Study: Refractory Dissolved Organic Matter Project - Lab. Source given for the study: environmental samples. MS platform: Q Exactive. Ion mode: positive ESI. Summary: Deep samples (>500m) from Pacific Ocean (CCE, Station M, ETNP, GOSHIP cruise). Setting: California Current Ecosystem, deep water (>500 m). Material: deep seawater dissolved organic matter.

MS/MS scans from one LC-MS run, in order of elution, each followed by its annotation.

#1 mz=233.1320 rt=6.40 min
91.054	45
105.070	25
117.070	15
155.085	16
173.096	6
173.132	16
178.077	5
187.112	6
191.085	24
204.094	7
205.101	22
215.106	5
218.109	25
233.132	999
Composition C18H17+; not identified further.
Peaks:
91.054 C7H7+
105.070 C8H9+
117.070 C9H9+
155.085 C12H11+ (loss of C6H6)
178.077 C14H10+•
191.085 C15H11+ (loss of C3H6)
205.101 C16H13+ (loss of C2H4)
218.109 C17H14+•
233.132 C18H17+ precursor

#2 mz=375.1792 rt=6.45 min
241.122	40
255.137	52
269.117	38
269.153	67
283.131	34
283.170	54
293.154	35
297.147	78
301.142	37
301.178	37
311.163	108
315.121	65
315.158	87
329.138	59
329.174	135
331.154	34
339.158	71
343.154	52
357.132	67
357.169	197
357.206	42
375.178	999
Composition C21H27O6+; not identified further.
Peaks:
241.122 C16H17O2+
255.137 C17H19O2+
269.117 C17H17O3+
269.153 C18H21O2+
283.131 C18H19O3+ (loss of C3H8O3)
297.147 C19H21O3+ (loss of C2H6O3)
301.142 C18H21O4+ (loss of C3H6O2)
301.178 C19H25O3+ (loss of C2H2O3)
311.163 C20H23O3+ (loss of CH2O2 + H2O)
315.121 C18H19O5+ (loss of C3H8O)
315.158 C19H23O4+ (loss of C2H4O2)
329.138 C19H21O5+ (loss of C2H6O)
329.174 C20H25O4+ (loss of CH2O2)
339.158 C21H23O4+ (loss of 2 H2O)
357.169 C21H25O5+ (loss of H2O)
375.178 C21H27O6+ precursor

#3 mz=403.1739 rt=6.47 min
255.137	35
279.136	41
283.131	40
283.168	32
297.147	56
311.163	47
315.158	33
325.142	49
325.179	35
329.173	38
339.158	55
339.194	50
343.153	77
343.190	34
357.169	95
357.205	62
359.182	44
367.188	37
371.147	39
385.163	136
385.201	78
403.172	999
Composition C22H27O7+; not identified further.
Peaks:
255.137 C17H19O2+
279.136 C19H19O2+
283.131 C18H19O3+
283.168 C19H23O2+
297.147 C19H21O3+
311.163 C20H23O3+ (loss of C2H4O4)
315.158 C19H23O4+ (loss of C3H4O3)
325.142 C20H21O4+ (loss of C2H6O3)
325.179 C21H25O3+ (loss of CH2O4)
329.173 C20H25O4+ (loss of C2H2O3)
339.158 C21H23O4+ (loss of CH2O2 + H2O)
343.153 C20H23O5+ (loss of C2H4O2)
357.169 C21H25O5+ (loss of CH2O2)
371.147 C21H23O6+ (loss of CH4O)
385.163 C22H25O6+ (loss of H2O)
403.172 C22H27O7+ precursor

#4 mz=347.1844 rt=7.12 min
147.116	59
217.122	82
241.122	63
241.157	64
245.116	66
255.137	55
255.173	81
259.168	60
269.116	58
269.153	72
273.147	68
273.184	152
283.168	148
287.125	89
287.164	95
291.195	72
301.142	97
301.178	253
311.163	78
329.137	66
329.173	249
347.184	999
Composition C20H27O5+; not identified further.
Peaks:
147.116 C11H15+
217.122 C14H17O2+
241.122 C16H17O2+
241.157 C17H21O+
245.116 C15H17O3+
255.137 C17H19O2+ (loss of C3H8O3)
255.173 C18H23O+ (loss of C2H4O4)
259.168 C17H23O2+ (loss of C3H4O3)
269.116 C17H17O3+ (loss of C3H10O2)
269.153 C18H21O2+ (loss of C2H6O3)
273.147 C17H21O3+ (loss of C3H6O2)
273.184 C18H25O2+ (loss of C2H2O3)
283.168 C19H23O2+ (loss of CH2O2 + H2O)
291.195 C18H27O3+ (loss of C2O2)
301.142 C18H21O4+ (loss of C2H6O)
301.178 C19H25O3+ (loss of CH2O2)
311.163 C20H23O3+ (loss of 2 H2O)
329.173 C20H25O4+ (loss of H2O)
347.184 C20H27O5+ precursor

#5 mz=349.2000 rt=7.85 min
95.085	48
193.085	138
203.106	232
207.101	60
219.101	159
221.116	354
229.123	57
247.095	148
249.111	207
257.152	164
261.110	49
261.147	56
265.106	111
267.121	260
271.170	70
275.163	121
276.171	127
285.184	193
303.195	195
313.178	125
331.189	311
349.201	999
Ion C20H29O5+, likely [M+H]+ of C20H28O5; structure open.
Peaks:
95.085 C7H11+
193.085 C11H13O3+
203.106 C13H15O2+
207.101 C12H15O3+
219.101 C13H15O3+
221.116 C13H17O3+
247.095 C14H15O4+
249.111 C14H17O4+
257.152 C17H21O2+ (loss of C3H8O3)
261.147 C16H21O3+ (loss of C4H8O2)
265.106 C14H17O5+ (loss of C6H12)
267.121 C14H19O5+ (loss of C6H10)
275.163 C17H23O3+ (loss of C3H6O2)
276.171 C17H24O3+•
285.184 C19H25O2+ (loss of CH2O2 + H2O)
303.195 C19H27O3+ (loss of CH2O2)
313.178 C20H25O3+ (loss of 2 H2O)
331.189 C20H27O4+ (loss of H2O)
349.201 C20H29O5+ precursor

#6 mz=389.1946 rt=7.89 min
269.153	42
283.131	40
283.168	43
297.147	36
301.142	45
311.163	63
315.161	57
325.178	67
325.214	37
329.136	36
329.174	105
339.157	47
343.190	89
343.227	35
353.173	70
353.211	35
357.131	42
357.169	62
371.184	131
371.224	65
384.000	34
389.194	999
Composition C22H29O6+; not identified further.
Peaks:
269.153 C18H21O2+
283.131 C18H19O3+
283.168 C19H23O2+
297.147 C19H21O3+ (loss of C3H8O3)
301.142 C18H21O4+ (loss of C4H8O2)
311.163 C20H23O3+ (loss of C2H6O3)
325.178 C21H25O3+ (loss of CH2O2 + H2O)
329.136 C19H21O5+ (loss of C3H8O)
329.174 C20H25O4+ (loss of C2H4O2)
339.157 C21H23O4+ (loss of CH6O2)
343.190 C21H27O4+ (loss of CH2O2)
353.173 C22H25O4+ (loss of 2 H2O)
371.184 C22H27O5+ (loss of H2O)
389.194 C22H29O6+ precursor

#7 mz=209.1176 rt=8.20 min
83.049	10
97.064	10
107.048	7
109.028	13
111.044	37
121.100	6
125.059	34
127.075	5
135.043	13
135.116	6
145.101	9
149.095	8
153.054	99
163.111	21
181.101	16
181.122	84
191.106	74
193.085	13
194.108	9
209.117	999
Composition C12H17O3+; not identified further.
Peaks:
83.049 C5H7O+
97.064 C6H9O+
107.048 C7H7O+
109.028 C6H5O2+
111.044 C6H7O2+ (loss of C6H10O)
121.100 C9H13+ (loss of C3H4O3)
125.059 C7H9O2+ (loss of C5H8O)
127.075 C7H11O2+ (loss of C5H6O)
135.043 C8H7O2+ (loss of C4H10O)
135.116 C10H15+ (loss of C2H2O3)
145.101 C11H13+ (loss of CH2O2 + H2O)
149.095 C10H13O+ (loss of C2H4O2)
153.054 C8H9O3+ (loss of C4H8)
163.111 C11H15O+ (loss of CH2O2)
181.122 C11H17O2+ (loss of CO)
191.106 C12H15O2+ (loss of H2O)
193.085 C11H13O3+ (loss of CH4)
209.117 C12H17O3+ precursor

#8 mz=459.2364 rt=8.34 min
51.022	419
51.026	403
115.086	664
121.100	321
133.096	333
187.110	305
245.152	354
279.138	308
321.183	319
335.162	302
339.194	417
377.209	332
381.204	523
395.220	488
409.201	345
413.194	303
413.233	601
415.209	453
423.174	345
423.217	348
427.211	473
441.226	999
Composition C26H35O7+; not identified further.
Peaks:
51.022 C4H3+
121.100 C9H13+
187.110 C13H15O+
245.152 C16H21O2+
321.183 C22H25O2+
339.194 C22H27O3+
377.209 C25H29O3+ (loss of CH6O4)
381.204 C24H29O4+ (loss of C2H6O3)
395.220 C25H31O4+ (loss of CH2O2 + H2O)
413.194 C24H29O6+ (loss of C2H6O)
415.209 C24H31O6+ (loss of C2H4O)
441.226 C26H33O6+ (loss of H2O)

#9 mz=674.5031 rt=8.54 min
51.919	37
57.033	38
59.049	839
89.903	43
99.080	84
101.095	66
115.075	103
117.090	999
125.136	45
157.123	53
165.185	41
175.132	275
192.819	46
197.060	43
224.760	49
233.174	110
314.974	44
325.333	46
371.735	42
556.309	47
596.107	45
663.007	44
Best structure, with high confidence: PPG (11), CC(O)COC(C)COC(C)COC(C)COC(C)COC(C)COC(C)COC(C)COC(C)COC(C)COC(C)CO (C33H68O12, [M+NH4]+). Likely class: Organooxygen compounds.
Peaks:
59.049 C3H7O+
99.080 C6H11O+
101.095 C6H13O+
115.075 C6H11O2+
117.090 C6H13O2+
175.132 C9H19O3+
197.060 C13H9O2+
233.174 C12H25O4+
Possible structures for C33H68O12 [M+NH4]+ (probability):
PPG (11), CC(O)COC(C)COC(C)COC(C)COC(C)COC(C)COC(C)COC(C)COC(C)COC(C)COC(C)CO, p=0.91
not listed, p=0.09

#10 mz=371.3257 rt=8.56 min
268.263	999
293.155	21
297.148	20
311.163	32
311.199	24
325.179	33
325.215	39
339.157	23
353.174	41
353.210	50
Composition C21H43N2O3+; not identified further.
Peaks:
268.263 C17H34NO+
Possible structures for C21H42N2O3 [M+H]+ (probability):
Myristamidopropyl betaine, CCCCCCCCCCCCCC(=O)NCCC[N+](C)(C)CC(=O)[O-], p=0.30
not listed, p=0.70

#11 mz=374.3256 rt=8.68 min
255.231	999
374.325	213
Composition C21H44NO4+; not identified further.
Peaks:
255.231 C16H31O2+
374.325 C21H44NO4+ precursor

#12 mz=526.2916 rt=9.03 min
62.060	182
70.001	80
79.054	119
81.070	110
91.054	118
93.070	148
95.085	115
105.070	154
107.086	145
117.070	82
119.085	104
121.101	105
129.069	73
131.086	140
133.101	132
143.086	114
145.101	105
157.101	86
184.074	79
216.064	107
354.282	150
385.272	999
Composition C27H45NO7P+; not identified further. Likely class: Glycerophospholipids.
Peaks:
62.060 C2H8NO+
79.054 C6H7+
81.070 C6H9+
91.054 C7H7+
93.070 C7H9+
95.085 C7H11+
105.070 C8H9+
107.086 C8H11+
117.070 C9H9+
119.085 C9H11+
121.101 C9H13+
129.069 C10H9+
131.086 C10H11+
133.101 C10H13+
143.086 C11H11+
145.101 C11H13+
157.101 C12H13+
216.064 C12H10NO3+
385.272 C25H37O3+

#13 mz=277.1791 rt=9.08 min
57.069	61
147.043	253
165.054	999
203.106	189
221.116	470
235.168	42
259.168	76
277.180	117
Composition C17H25O3+; not identified further. Likely class: Cinnamic acids and derivatives.
Peaks:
57.069 C4H9+
147.043 C9H7O2+
165.054 C9H9O3+
203.106 C13H15O2+ (loss of C4H10O)
221.116 C13H17O3+ (loss of C4H8)
235.168 C15H23O2+ (loss of C2H2O)
259.168 C17H23O2+ (loss of H2O)
277.180 C17H25O3+ precursor

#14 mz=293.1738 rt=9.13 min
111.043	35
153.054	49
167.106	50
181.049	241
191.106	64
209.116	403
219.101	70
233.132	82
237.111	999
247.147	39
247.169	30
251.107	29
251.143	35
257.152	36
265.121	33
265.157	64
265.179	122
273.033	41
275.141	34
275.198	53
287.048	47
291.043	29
Ion C17H25O4+, likely [M+H]+ of C17H24O4; structure open.
Peaks:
153.054 C8H9O3+
167.106 C10H15O2+
181.049 C9H9O4+
191.106 C12H15O2+
209.116 C12H17O3+ (loss of C5H8O)
219.101 C13H15O3+ (loss of C4H10O)
237.111 C13H17O4+ (loss of C4H8)
265.179 C16H25O3+ (loss of CO)

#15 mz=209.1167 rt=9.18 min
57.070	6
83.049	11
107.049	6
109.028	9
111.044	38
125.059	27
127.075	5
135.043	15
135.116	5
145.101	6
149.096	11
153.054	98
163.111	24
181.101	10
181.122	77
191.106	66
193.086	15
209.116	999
Composition C12H17O3+; not identified further.
Peaks:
57.070 C4H9+
83.049 C5H7O+
107.049 C7H7O+
109.028 C6H5O2+
111.044 C6H7O2+ (loss of C6H10O)
125.059 C7H9O2+ (loss of C5H8O)
127.075 C7H11O2+ (loss of C5H6O)
135.043 C8H7O2+ (loss of C4H10O)
135.116 C10H15+ (loss of C2H2O3)
145.101 C11H13+ (loss of CH2O2 + H2O)
149.096 C10H13O+ (loss of C2H4O2)
153.054 C8H9O3+ (loss of C4H8)
163.111 C11H15O+ (loss of CH2O2)
181.122 C11H17O2+ (loss of CO)
191.106 C12H15O2+ (loss of H2O)
193.086 C11H13O3+ (loss of CH4)
209.116 C12H17O3+ precursor

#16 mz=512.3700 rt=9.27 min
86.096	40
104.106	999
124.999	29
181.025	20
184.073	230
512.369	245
Composition C25H55NO7P+; not identified further. Likely class: Glycerophospholipids.
Peaks:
104.106 C5H14NO+
184.073 C5H15NO4P+
512.369 C25H55NO7P+ precursor

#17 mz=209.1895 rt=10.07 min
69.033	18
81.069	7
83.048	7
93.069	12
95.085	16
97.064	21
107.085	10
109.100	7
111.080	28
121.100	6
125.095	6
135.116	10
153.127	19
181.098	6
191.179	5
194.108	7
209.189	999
Composition C14H25O+; not identified further.
Peaks:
69.033 C4H5O+
81.069 C6H9+
83.048 C5H7O+
93.069 C7H9+
95.085 C7H11+
97.064 C6H9O+
107.085 C8H11+
109.100 C8H13+
111.080 C7H11O+ (loss of C7H14)
121.100 C9H13+ (loss of C5H12O)
125.095 C8H13O+ (loss of C6H12)
135.116 C10H15+ (loss of C4H10O)
153.127 C10H17O+ (loss of C4H8)
191.179 C14H23+ (loss of H2O)
209.189 C14H25O+ precursor

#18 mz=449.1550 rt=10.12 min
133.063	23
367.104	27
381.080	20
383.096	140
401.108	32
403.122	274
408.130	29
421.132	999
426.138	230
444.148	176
Unassigned.

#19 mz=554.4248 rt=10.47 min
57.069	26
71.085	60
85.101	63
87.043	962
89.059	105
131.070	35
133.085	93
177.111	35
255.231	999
Ion C28H60NO9+, likely [M+NH4]+ of C28H56O9; structure open. Likely class: Carboxylic acids and derivatives.
Peaks:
71.085 C5H11+
85.101 C6H13+
87.043 C4H7O2+
89.059 C4H9O2+
133.085 C6H13O3+
255.231 C16H31O2+
Possible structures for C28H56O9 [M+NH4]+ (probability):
CCCCCCCCCCCCOCCOCCOCCOCCOCCOCCOCCOC(C)=O, p=0.51
not listed, p=0.49

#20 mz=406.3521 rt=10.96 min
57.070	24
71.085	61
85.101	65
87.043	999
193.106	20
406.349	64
Composition C22H48NO5+; not identified further.
Peaks:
71.085 C5H11+
85.101 C6H13+
87.043 C4H7O2+
406.349 C22H48NO5+ precursor

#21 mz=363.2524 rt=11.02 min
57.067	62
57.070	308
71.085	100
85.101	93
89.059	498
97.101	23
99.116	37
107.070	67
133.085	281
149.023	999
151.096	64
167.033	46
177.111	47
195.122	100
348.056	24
Ion C22H35O4+, likely [M+H]+ of C22H34O4; structure open. Likely class: Benzene and substituted derivatives.
Peaks:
57.070 C4H9+
71.085 C5H11+
85.101 C6H13+
107.070 C4H11O3+
149.023 C8H5O3+
151.096 C6H15O4+
167.033 C8H7O4+
Possible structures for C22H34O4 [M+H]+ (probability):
Diisoheptyl phthalate, CC(C)CCCCOC(=O)c1ccccc1C(=O)OCCCCC(C)C, p=0.20
Diheptyl phthalate, CCCCCCCOC(=O)c1ccccc1C(=O)OCCCCCCC, p=0.20
bis(2,4-dimethylpentan-3-yl) benzene-1,2-dicarboxylate, CC(C)C(OC(=O)c1ccccc1C(=O)OC(C(C)C)C(C)C)C(C)C, p=0.05
not listed, p=0.55
